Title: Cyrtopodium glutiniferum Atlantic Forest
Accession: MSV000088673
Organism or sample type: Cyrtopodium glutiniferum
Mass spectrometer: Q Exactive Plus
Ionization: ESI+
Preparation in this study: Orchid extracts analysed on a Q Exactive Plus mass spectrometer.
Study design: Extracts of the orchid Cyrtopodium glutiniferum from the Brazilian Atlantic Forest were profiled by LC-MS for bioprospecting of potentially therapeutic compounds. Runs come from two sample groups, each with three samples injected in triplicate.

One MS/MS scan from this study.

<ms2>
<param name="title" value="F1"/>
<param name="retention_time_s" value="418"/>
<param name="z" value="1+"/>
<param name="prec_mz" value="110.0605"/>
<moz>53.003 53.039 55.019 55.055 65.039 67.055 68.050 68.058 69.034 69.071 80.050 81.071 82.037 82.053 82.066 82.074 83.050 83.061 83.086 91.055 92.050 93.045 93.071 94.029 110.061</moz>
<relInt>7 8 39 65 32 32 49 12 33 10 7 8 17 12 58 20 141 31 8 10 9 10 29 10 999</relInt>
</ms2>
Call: Fragment formulas: 83.050 C5H7O+, 82.066 C5H8N+, 69.034 C4H5O+, 68.050 C4H6N+, 55.055 C4H7+, 55.019 C3H3O+. Ion formula C6H8NO+; adduct and structure open. (p = 0.92)
